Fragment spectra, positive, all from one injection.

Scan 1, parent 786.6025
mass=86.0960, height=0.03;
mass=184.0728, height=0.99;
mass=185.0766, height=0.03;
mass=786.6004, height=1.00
Composition C44H85NO8P+; not identified further. Elutes at 48.1 min.
Peak formulas, by exact mass: 786.6004 C44H85NO8P+ precursor; 184.0728 C5H15NO4P+

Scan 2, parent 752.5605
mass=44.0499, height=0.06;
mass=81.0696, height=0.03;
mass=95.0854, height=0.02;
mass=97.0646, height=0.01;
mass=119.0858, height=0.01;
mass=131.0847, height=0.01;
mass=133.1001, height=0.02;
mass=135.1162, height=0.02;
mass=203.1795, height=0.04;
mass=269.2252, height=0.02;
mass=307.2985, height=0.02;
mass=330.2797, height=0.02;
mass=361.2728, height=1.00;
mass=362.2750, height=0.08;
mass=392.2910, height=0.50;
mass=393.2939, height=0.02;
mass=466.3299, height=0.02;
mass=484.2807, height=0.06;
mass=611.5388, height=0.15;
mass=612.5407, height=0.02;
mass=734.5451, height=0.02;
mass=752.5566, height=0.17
[M+H]+ of PE O-38:5, C43H78NO7P. Elutes at 48.3 min.
Peak formulas, by exact mass: 752.5566 C43H79NO7P+ precursor; 611.5388 C41H71O3+; 484.2807 C25H43NO6P+; 392.2910 C20H43NO4P+; 361.2728 C23H37O3+; 203.1795 C15H23+; 44.0499 C2H6N+

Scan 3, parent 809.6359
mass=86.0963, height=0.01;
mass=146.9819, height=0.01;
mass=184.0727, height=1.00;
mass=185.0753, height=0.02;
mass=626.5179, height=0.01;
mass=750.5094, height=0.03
Unassigned. Elutes at 48.4 min.

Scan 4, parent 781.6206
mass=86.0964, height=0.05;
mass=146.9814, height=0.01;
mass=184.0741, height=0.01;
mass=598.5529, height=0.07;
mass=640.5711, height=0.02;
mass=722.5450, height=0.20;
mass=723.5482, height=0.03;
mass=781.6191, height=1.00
[M+Na]+ of SM 38:1;O2, C43H87N2O6P. Elutes at 48.6 min.
Peak formulas, by exact mass: 781.6191 C43H87N2NaO6P+ precursor; 722.5450 C40H78NNaO6P+ loss of C3H9N; 86.0964 C5H12N+

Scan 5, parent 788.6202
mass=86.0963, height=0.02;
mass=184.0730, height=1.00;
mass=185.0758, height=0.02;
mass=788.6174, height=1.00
Likely formula C44H86NO8P ([M+H]+, ion C44H87NO8P+). Likely class: Glycerophospholipids. Elutes at 48.8 min.
Peak formulas, by exact mass: 788.6174 C44H87NO8P+ precursor; 184.0730 C5H15NO4P+

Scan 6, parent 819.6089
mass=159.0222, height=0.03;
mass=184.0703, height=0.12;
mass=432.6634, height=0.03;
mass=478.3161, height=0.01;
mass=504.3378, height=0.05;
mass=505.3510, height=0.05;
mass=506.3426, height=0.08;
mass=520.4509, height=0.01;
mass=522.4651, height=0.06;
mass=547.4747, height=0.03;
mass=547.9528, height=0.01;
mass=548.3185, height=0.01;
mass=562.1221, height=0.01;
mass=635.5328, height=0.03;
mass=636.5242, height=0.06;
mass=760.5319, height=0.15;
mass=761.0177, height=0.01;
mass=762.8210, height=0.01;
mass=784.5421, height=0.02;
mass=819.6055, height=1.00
Unknown. Elutes at 48.9 min.

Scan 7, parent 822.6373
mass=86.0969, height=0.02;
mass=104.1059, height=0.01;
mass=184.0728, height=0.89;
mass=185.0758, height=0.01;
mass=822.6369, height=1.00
Likely formula C48H88NO7P ([M+H]+, ion C48H89NO7P+). Likely class: Glycerophospholipids. Elutes at 49.0 min.
Peak formulas, by exact mass: 822.6369 C48H89NO7P+ precursor; 184.0728 C5H15NO4P+

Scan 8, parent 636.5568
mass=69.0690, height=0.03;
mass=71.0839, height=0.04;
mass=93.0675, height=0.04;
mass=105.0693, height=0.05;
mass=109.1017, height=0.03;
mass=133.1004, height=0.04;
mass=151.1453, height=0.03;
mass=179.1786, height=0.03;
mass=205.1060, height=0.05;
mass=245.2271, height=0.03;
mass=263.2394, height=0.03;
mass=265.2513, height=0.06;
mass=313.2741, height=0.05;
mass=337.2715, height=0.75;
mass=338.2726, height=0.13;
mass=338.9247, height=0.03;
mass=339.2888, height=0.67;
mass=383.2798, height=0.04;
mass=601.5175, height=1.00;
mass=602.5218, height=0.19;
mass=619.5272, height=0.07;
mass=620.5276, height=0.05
Lipid: DG 18:1_18:2 (C39H70O5, [M+NH4]+). Elutes at 49.0 min.
Peak formulas, by exact mass: 619.5272 C39H71O5+ loss of NH3; 601.5175 C39H69O4+ loss of H2O + NH3; 383.2798 C22H39O5+; 339.2888 C21H39O3+; 337.2715 C21H37O3+; 313.2741 C19H37O3+; 265.2513 C18H33O+; 205.1060 C9H17O5+; 133.1004 C10H13+; 105.0693 C8H9+

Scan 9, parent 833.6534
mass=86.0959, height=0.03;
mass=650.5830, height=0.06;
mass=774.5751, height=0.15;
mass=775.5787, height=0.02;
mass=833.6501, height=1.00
Likely formula C47H91N2O6P ([M+Na]+, ion C47H91N2NaO6P+). Likely class: Sphingolipids. Elutes at 49.0 min.
Peak formulas, by exact mass: 833.6501 C47H91N2NaO6P+ precursor; 774.5751 C44H82NNaO6P+ loss of C3H9N; 86.0959 C5H12N+

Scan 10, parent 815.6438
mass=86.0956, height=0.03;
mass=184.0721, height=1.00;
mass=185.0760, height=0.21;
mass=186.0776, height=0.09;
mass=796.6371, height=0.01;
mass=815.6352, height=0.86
Unassigned. Elutes at 49.1 min.

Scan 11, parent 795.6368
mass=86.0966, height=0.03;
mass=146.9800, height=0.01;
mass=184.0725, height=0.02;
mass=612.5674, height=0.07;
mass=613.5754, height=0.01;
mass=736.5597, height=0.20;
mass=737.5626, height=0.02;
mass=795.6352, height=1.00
Likely formula C44H89N2O6P ([M+Na]+, ion C44H89N2NaO6P+). Likely class: Sphingolipids. Elutes at 49.2 min.
Peak formulas, by exact mass: 795.6352 C44H89N2NaO6P+ precursor; 736.5597 C41H80NNaO6P+ loss of C3H9N; 86.0966 C5H12N+

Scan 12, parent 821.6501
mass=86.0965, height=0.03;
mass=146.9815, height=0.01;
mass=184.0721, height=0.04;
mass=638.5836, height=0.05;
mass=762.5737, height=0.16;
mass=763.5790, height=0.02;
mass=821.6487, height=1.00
Likely formula C46H91N2O6P ([M+Na]+, ion C46H91N2NaO6P+). Likely class: Sphingolipids. Elutes at 49.4 min.
Peak formulas, by exact mass: 821.6487 C46H91N2NaO6P+ precursor; 762.5737 C43H82NNaO6P+ loss of C3H9N; 146.9815 C2H5NaO4P+; 86.0965 C5H12N+

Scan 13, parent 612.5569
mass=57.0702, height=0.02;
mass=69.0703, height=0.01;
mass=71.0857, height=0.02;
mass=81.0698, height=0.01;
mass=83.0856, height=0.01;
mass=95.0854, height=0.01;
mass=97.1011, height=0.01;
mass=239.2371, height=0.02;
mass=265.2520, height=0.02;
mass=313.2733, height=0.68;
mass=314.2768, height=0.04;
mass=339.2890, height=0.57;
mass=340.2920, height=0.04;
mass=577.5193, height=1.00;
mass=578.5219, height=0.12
DG 16:0_18:1, C37H70O5, [M+NH4]+; diacylglycerol by its class-specific fragments. Elutes at 49.4 min.
Peak formulas, by exact mass: 577.5193 C37H69O4+ loss of H2O + NH3; 339.2890 C21H39O3+; 313.2733 C19H37O3+

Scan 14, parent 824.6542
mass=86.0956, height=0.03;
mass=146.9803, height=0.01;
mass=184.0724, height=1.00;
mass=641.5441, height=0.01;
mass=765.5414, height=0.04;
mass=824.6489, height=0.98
[M+H]+ of PC O-40:4, C48H90NO7P (rule-based lipid annotation). Elutes at 49.5 min.
Peak formulas, by exact mass: 824.6489 C48H91NO7P+ precursor; 184.0724 C5H15NO4P+

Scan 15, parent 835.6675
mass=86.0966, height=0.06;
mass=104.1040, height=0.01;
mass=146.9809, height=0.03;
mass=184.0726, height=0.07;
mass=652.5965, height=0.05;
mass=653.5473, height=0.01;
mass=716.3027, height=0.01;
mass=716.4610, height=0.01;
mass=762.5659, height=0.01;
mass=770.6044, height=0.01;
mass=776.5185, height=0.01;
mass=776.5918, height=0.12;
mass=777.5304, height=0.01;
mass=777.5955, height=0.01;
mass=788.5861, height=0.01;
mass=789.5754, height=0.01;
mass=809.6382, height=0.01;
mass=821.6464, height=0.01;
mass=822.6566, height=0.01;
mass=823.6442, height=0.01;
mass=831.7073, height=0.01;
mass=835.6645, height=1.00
[M+Na]+ of SM 42:2;O2, C47H93N2O6P. Elutes at 49.6 min.
Peak formulas, by exact mass: 835.6645 C47H93N2NaO6P+ precursor; 821.6464 C46H91N2NaO6P+ loss of CH2; 776.5918 C44H84NNaO6P+ loss of C3H9N; 652.5965 C42H79NNaO2+; 146.9809 C2H5NaO4P+; 86.0966 C5H12N+

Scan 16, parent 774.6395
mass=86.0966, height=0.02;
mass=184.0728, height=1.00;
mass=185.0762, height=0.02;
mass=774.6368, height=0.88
Likely formula C44H88NO7P ([M+H]+, ion C44H89NO7P+). Likely class: Glycerophospholipids. Elutes at 49.7 min.
Peak formulas, by exact mass: 774.6368 C44H89NO7P+ precursor; 184.0728 C5H15NO4P+

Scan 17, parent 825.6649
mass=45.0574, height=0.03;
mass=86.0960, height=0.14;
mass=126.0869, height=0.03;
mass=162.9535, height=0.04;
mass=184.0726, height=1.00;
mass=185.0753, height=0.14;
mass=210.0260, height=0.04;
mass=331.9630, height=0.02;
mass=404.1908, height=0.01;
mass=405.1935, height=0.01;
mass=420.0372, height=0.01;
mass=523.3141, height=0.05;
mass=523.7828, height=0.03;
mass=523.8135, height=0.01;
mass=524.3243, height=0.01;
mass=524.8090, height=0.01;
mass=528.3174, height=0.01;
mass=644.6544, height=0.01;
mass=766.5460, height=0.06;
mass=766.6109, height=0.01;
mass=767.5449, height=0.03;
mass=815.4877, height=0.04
Not annotated. Elutes at 49.8 min.

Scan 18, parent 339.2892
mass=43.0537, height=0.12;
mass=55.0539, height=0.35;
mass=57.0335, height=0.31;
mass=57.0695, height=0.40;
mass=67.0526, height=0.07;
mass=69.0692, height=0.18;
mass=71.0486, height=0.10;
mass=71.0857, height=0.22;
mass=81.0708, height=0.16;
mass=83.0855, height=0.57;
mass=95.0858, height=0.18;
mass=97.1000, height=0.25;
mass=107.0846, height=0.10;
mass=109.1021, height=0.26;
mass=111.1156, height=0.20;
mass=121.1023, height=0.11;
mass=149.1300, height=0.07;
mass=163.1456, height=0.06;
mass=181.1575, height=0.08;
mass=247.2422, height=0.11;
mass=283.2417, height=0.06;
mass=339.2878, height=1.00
Composition C21H39O3+; not identified further. Elutes at 49.8 min.
Peak formulas, by exact mass: 339.2878 C21H39O3+ precursor; 247.2422 C18H31+ loss of C3H8O3; 181.1575 C12H21O+; 111.1156 C8H15+; 107.0846 C8H11+; 97.1000 C7H13+; 95.0858 C7H11+; 83.0855 C6H11+; 71.0857 C5H11+; 71.0486 C4H7O+; 69.0692 C5H9+; 57.0695 C4H9+; 57.0335 C3H5O+; 55.0539 C4H7+; 43.0537 C3H7+

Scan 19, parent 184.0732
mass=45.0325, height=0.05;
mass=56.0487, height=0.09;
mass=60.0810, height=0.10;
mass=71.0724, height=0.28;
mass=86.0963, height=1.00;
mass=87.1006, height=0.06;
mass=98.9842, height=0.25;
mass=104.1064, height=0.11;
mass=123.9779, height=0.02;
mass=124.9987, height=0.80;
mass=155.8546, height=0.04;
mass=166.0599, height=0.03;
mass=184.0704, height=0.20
Composition C5H15NO4P+; not identified further. Possibly formed in the source. Elutes at 49.8 min.
Peak formulas, by exact mass: 124.9987 C2H6O4P+ loss of C3H9N; 104.1064 C5H14NO+ loss of HPO3; 98.9842 H4O4P+ loss of C5H11N; 86.0963 C5H12N+ loss of H3PO4; 60.0810 C3H10N+; 56.0487 C3H6N+; 45.0325 C2H5O+

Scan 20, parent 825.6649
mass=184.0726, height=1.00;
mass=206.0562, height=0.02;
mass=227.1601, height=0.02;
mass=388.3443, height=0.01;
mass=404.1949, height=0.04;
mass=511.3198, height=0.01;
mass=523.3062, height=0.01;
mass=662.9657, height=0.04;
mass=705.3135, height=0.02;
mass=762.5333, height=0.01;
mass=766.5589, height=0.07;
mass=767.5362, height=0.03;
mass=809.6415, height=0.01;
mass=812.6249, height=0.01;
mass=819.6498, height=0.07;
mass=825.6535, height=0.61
No annotation. Elutes at 49.8 min.

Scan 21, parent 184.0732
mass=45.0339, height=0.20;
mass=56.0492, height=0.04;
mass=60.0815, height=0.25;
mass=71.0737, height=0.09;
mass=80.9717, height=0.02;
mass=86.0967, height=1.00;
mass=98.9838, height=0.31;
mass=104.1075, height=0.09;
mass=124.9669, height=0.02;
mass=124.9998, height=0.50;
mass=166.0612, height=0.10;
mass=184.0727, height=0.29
Composition C5H15NO4P+; not identified further. Possibly formed in the source. Elutes at 49.9 min.
Peak formulas, by exact mass: 184.0727 C5H15NO4P+ precursor; 124.9998 C2H6O4P+ loss of C3H9N; 104.1075 C5H14NO+ loss of HPO3; 98.9838 H4O4P+ loss of C5H11N; 86.0967 C5H12N+ loss of H3PO4; 60.0815 C3H10N+; 56.0492 C3H6N+; 45.0339 C2H5O+

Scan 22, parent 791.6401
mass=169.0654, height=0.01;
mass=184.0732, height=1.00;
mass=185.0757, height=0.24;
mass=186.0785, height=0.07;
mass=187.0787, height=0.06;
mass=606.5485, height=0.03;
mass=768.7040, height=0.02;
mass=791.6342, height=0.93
Unassigned. Elutes at 49.9 min.

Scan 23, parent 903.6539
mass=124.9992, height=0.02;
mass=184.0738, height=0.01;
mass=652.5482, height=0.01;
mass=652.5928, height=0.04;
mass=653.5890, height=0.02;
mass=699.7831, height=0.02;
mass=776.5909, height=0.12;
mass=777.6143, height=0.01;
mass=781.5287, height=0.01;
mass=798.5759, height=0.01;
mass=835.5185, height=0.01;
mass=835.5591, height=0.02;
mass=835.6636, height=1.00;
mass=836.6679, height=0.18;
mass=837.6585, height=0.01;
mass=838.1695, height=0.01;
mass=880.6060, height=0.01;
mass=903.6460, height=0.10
Unassigned. Elutes at 50.0 min.

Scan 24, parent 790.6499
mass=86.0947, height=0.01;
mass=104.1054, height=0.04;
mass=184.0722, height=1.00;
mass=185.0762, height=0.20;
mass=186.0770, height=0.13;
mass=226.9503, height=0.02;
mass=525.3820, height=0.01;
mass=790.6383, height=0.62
No confident match or formula. Elutes at 50.0 min.

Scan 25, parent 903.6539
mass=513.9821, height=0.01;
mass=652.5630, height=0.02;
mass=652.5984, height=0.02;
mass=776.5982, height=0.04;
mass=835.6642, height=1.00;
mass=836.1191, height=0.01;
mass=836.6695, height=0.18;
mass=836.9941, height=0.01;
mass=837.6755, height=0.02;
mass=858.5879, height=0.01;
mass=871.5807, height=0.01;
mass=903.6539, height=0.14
No annotation. Elutes at 50.0 min.

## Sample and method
Species: Homo sapiens
Mass spectrometer: 6545 Q-TOF LC/MS
Study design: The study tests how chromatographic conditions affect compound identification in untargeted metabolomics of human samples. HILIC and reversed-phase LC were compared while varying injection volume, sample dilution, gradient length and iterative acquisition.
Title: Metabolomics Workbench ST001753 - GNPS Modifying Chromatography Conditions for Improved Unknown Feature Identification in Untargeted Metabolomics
Keywords: GNPS
